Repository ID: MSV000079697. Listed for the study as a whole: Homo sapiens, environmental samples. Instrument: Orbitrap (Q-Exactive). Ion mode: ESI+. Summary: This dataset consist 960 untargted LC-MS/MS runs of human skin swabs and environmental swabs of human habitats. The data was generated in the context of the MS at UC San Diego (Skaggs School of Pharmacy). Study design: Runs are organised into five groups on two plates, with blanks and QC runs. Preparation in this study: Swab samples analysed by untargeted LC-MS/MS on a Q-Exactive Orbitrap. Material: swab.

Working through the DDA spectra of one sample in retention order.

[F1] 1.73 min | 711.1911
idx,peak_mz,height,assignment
1,123.044,44,C7H7O2+
2,127.039,100,C6H7O3+
3,128.042,8,
4,135.044,22,C8H7O2+
5,139.039,79,C7H7O3+
6,140.042,7,
7,151.039,16,C8H7O3+
8,163.039,50,C9H7O3+
9,165.054,9,C9H9O3+
10,205.053,7,
11,233.048,6,
12,243.069,6,
13,247.060,39,C13H11O5+
14,257.044,9,C14H9O5+
15,259.060,15,C14H11O5+
16,271.059,32,C15H11O5+
17,275.055,23,C14H11O6+
18,283.060,15,C16H11O5+
19,287.055,27,C15H11O6+
20,288.062,6,
21,289.070,29,C15H13O6+
22,291.086,38,C15H15O6+
23,292.089,8,
24,299.054,8,
25,301.070,19,C16H13O6+
26,409.091,32,C22H17O8+
27,410.093,7,
28,427.102,16,C22H19O9+
Result: Ion C35H35O16+, likely [M+H]+ of C35H34O16; structure open. Likely class: Flavonoids. Estimated probability 0.98.
Candidates for C35H34O16 [M+H]+, with the chance of each: Oc1cc(O)c2c(c1)OC(c1ccc(O)c(O)c1)C(OC1OCC(O)C(O)C1O)C2c1c(O)cc(O)c2c1OC(c1ccc(O)c(O)c1)C(O)C2 (in silico) 0.16; Oc1cc(O)c2c(c1)OC(c1ccc(O)c(O)c1)C(O)C2c1c(OC2OCC(O)C(O)C2O)cc(O)c2c1OC(c1ccc(O)c(O)c1)C(O)C2 0.06; not listed 0.78

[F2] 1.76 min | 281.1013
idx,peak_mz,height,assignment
1,81.034,68,C5H5O+
2,87.045,14,C4H7O2+ (C10H10O4 lost)
3,89.060,62,C4H9O2+ (C10H8O4 lost)
4,99.045,8,C5H7O2+ (C9H10O4 lost)
5,133.086,33,
6,177.115,8,
7,181.086,9,C10H13O3+ (C4H4O3 lost)
8,191.070,19,C11H11O3+ (C3H6O3 lost)
9,192.078,13,C11H12O3+•
10,195.104,10,
11,197.081,8,C10H13O4+ (C4H4O2 lost)
12,204.078,19,C12H12O3+•
13,205.050,9,C11H9O4+ (C3H8O2 lost)
14,206.057,16,C11H10O4+•
15,209.084,13,
16,219.066,13,C12H11O4+ (C2H6O2 lost)
17,220.073,17,C12H12O4+•
18,221.081,53,C12H13O4+ (C2H4O2 lost)
19,222.084,9,
20,223.095,15,
21,234.089,13,C13H14O4+•
22,235.096,24,C13H15O4+ (CH2O2 lost)
23,248.067,10,C13H12O5+•
24,251.091,10,C13H15O5+ (CH2O lost)
25,263.091,100,C14H15O5+ (H2O lost)
26,264.095,18,
27,265.147,8,
28,281.105,37,precursor
Result: Composition C14H17O6+; not identified further. Estimated probability 0.99.

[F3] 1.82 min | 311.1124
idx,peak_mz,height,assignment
1,89.060,37,C4H9O2+
2,99.044,31,C5H7O2+
3,101.060,25,C5H9O2+
4,103.039,30,C4H7O3+
5,133.086,20,
6,145.050,97,C6H9O4+ (C9H10O3 lost)
7,184.076,12,
8,191.070,16,C11H11O3+ (C4H8O4 lost)
9,192.078,21,C11H12O3+•
10,195.125,13,
11,197.081,50,C10H13O4+ (C5H6O3 lost)
12,206.058,39,C11H10O4+•
13,209.083,13,
14,211.076,25,C14H11O2+ (CH8O5 lost)
15,220.076,11,
16,221.049,10,
17,221.081,100,C12H13O4+ (C3H6O3 lost)
18,222.085,17,
19,223.097,23,C12H15O4+ (C3H4O3 lost)
20,236.068,43,C12H12O5+•
21,239.152,10,
22,247.096,13,C14H15O4+ (CH2O2 + H2O lost)
23,249.079,11,
24,251.091,32,C13H15O5+ (C2H4O2 lost)
25,275.091,18,C15H15O5+ (2 H2O lost)
26,277.128,30,
27,293.106,12,
28,311.116,16,precursor
Result: Ion formula probably C15H19O7+. Estimated probability 0.65.

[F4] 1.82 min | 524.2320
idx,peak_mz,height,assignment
1,97.029,4,C5H5O2+
2,115.041,7,
3,153.055,12,C8H9O3+
4,163.077,8,
5,167.073,8,
6,185.081,100,C9H13O4+
7,186.087,10,
8,195.102,54,C11H15O3+
9,209.081,12,C11H13O4+
10,213.115,6,
11,227.094,8,
12,263.095,6,
13,281.103,11,C14H17O6+
Result: Ion C22H38NO13+, likely [M+NH4]+ of C22H34O13; structure open. Likely class: Organooxygen compounds. Estimated probability 0.98.

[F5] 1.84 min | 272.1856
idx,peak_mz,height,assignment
1,81.070,9,C6H9+ (C8H17NO4 lost)
2,84.081,7,C5H10N+ (C9H16O4 lost)
3,86.061,2,
4,87.045,2,
5,90.056,2,
6,95.050,2,
7,95.087,3,
8,97.066,2,C6H9O+ (C8H17NO3 lost)
9,99.046,2,
10,109.066,2,
11,111.081,1,C7H11O+ (C7H15NO3 lost)
12,115.039,7,C5H7O3+ (C9H19NO lost)
13,123.044,11,C7H7O2+ (C7H19NO2 lost)
14,123.117,29,C9H15+ (C5H11NO4 lost)
15,124.122,3,
16,139.040,1,C7H7O3+ (C7H19NO lost)
17,140.143,9,C9H18N+ (C5H8O4 lost)
18,151.077,2,
19,153.057,2,
20,153.092,2,
21,155.072,2,
22,185.080,5,C9H13O4+ (C5H13N lost)
23,195.101,3,C11H15O3+ (C3H11NO lost)
24,214.119,3,
25,217.041,2,
26,227.025,2,
27,272.185,100,precursor
Result: Ion C14H26NO4+, likely [M+H]+ of C14H25NO4; structure open. Estimated probability 0.93.
Candidates for C14H25NO4 [M+H]+, with the chance of each: CC1(C)CC(OC(=O)CCCC(=O)O)CC(C)(C)N1 0.39; COC(=O)CCC(=O)OC1CC(C)(C)NC(C)(C)C1 0.24; CC(CC(=O)OC1CC(C)(C)NC(C)(C)C1)C(=O)O 0.05; not listed 0.32
